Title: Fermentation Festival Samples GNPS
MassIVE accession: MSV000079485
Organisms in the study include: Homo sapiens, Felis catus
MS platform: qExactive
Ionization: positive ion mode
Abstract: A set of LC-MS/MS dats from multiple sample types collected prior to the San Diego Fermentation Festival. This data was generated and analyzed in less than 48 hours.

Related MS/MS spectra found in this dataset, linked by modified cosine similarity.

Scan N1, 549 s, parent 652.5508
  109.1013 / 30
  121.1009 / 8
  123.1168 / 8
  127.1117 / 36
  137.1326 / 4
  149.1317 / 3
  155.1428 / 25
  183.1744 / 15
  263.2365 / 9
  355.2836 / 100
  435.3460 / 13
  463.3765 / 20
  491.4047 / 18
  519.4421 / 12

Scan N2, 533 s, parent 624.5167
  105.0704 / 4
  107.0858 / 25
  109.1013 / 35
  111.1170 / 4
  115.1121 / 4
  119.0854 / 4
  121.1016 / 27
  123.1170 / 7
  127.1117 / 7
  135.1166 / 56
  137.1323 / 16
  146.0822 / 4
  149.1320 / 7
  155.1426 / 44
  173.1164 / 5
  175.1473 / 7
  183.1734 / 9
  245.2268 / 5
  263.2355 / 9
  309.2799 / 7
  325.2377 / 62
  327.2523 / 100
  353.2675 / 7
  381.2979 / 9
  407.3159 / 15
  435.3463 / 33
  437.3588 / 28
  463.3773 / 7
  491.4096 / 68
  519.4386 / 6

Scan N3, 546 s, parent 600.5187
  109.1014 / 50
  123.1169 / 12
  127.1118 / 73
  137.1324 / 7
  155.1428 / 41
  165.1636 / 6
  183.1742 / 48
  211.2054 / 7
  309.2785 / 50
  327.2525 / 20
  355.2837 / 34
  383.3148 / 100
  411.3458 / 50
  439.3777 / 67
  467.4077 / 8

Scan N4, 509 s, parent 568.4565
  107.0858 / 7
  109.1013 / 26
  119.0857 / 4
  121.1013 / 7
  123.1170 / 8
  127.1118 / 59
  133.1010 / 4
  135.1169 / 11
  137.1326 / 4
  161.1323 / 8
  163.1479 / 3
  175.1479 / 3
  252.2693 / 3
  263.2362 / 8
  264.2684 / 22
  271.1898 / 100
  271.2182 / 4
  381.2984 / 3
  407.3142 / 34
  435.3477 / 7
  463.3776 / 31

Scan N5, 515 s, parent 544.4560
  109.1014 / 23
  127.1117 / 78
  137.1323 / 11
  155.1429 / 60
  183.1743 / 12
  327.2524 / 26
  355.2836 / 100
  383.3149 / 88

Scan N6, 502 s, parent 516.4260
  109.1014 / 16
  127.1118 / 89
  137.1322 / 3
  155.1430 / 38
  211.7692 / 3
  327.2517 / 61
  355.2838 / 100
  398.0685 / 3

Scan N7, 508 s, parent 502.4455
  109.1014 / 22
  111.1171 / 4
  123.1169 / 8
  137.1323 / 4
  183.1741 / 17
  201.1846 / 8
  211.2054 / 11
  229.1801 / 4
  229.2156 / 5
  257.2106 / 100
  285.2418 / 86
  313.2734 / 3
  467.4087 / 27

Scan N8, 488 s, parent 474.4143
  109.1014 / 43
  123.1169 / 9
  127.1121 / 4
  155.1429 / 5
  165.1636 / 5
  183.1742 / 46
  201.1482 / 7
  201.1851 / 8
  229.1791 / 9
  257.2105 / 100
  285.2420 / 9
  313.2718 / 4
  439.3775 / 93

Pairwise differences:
N7 = N8 +C2H4 (28.0312)
N3 = N8 +C8H14O (126.1044)
N3 = N5 +C4H8 (56.0627)
N1 = N3 +C4H4 (52.0321)
N5 = N6 +C2H4 (28.0300)
N1 = N4 +C6H12 (84.0943)
N1 = N2 +C2H4 (28.0341)

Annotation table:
N7: Fragment formulas: 467.4087 C29H55O4+, 285.2418 C17H33O3+, 257.2106 C15H29O3+, 109.1014 C8H13+. Level 3: DG 12:0_14:0 | C29H56O5 | [M+NH4]+. The spectrum gives chain length, not branching or attachment site.
N8: [M+NH4]+ of DG 12:0_12:0, C27H52O5 (rule-based lipid annotation).
N3: [M+NH4]+ of TG 32:0, C35H66O6 (rule-based lipid annotation).
N5: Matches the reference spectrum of TG 28:0: C31H58O6, ion [M+NH4]+.
N1: triacylglycerol; TG 36:2; C39H70O6; [M+NH4]+.
N6: Lipid TG 26:0 (C29H54O6, [M+NH4]+), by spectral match. Sum composition; the individual chains are not resolved.
N4: Main product ions: 463.3776 C29H51O4+, 407.3142 C25H43O4+, 271.1898 C15H27O4+, 127.1118 C8H15O+. The ion is best explained as C33H62NO6+.
N2: triacylglycerol; TG 34:2; C37H66O6; [M+NH4]+.
